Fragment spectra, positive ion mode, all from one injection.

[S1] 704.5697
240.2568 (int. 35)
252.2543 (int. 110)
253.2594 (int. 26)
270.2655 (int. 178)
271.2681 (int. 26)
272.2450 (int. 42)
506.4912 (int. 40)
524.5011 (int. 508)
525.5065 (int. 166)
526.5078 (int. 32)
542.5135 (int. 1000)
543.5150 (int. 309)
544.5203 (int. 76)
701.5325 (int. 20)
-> C39H78NO9+; most likely C39H77NO9 as [M+H]+. No structure assigned. (p = 0.90). Eluted at 8.6 min.
Peak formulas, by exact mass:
  m/z 542.5135 C33H68NO4+
  m/z 524.5011 C33H66NO3+

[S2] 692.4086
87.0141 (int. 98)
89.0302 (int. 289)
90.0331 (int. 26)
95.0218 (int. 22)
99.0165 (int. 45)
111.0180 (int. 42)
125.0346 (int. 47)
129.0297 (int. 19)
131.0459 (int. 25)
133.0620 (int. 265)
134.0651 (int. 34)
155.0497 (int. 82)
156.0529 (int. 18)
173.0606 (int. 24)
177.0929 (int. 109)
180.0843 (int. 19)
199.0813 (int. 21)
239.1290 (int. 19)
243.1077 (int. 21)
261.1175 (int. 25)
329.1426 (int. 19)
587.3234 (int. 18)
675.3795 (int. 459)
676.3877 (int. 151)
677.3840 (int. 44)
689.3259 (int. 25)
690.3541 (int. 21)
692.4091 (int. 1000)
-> C38H59N3NaO5S+ fits the precursor and fragments; [M+Na]+ of C38H59N3O5S. Structure not assigned. Eluted at 2.9 min.
Peak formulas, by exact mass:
  m/z 692.4091 precursor
  m/z 676.3877 C38H57N2NaO5S+•
  m/z 675.3795 C38H56N2NaO5S+ loss of NH3
  m/z 329.1426 C16H25O5S+
  m/z 239.1290 C13H19O4+
  m/z 180.0843 C10H14NS+
  m/z 133.0620 C7H10NaO+
  m/z 129.0297 C4H5N2O3+
  m/z 125.0346 C5H5N2O2+
  m/z 111.0180 C4H3N2O2+
  m/z 95.0218 C2H4N2NaO+

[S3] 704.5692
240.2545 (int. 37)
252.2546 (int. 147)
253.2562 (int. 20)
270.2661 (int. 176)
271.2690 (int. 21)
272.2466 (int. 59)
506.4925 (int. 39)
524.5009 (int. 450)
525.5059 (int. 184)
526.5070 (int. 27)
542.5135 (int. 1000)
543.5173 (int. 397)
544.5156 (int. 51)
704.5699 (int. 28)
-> C39H78NO9+; most likely C39H77NO9 as [M+H]+. No structure assigned. (p = 0.90). Eluted at 8.5 min.
Peak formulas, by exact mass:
  m/z 704.5699 precursor
  m/z 542.5135 C33H68NO4+
  m/z 524.5009 C33H66NO3+

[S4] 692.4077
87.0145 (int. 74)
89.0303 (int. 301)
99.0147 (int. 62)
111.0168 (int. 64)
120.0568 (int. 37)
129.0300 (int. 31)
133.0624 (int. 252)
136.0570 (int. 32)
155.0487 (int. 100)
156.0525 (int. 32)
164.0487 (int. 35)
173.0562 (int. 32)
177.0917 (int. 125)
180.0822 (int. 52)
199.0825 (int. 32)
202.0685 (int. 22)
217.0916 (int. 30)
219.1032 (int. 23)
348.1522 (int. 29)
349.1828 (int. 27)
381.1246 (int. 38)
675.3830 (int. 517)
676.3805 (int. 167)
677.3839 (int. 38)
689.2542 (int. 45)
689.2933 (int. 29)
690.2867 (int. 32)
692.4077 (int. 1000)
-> Ion C38H59N3NaO5S+; neutral C38H59N3O5S, RDBE 11; structure open. Eluted at 2.9 min.
Peak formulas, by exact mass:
  m/z 692.4077 precursor
  m/z 675.3830 C38H56N2NaO5S+ loss of NH3
  m/z 381.1246 C19H22N2NaO3S+
  m/z 349.1828 C20H29O3S+
  m/z 180.0822 C8H15NNaS+
  m/z 177.0917 C11H13O2+
  m/z 173.0562 C6H9N2O4+
  m/z 133.0624 C7H10NaO+
  m/z 129.0300 C4H5N2O3+
  m/z 111.0168 C2H4N2NaO2+

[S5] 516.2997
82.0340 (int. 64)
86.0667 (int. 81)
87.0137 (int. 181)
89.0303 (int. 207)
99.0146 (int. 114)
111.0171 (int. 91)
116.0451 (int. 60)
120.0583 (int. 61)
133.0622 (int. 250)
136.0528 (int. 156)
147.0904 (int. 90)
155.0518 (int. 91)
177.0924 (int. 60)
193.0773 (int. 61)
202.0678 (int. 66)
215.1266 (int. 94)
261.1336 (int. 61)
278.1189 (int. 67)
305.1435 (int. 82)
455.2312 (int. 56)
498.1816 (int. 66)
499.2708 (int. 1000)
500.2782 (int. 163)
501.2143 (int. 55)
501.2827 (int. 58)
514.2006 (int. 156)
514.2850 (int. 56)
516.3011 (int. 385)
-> C24H47NNaO7S+ fits the precursor and fragments; [M+Na]+ of C24H47NO7S. Structure not assigned. Eluted at 2.5 min.
Peak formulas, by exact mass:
  m/z 516.3011 precursor
  m/z 499.2708 C24H44NaO7S+ loss of NH3
  m/z 261.1336 C12H21O6+
  m/z 215.1266 C11H19O4+
  m/z 155.0518 C8H11OS+
  m/z 136.0528 C8H8O2+•
  m/z 133.0622 C7H10NaO+

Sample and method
Species: Homo sapiens
Acquired on: maXis
Sample: treatment: storage in 95% ethanol; material: feces on swab
Title: 20200205 FecalKit LCMS Evaluation
Accession: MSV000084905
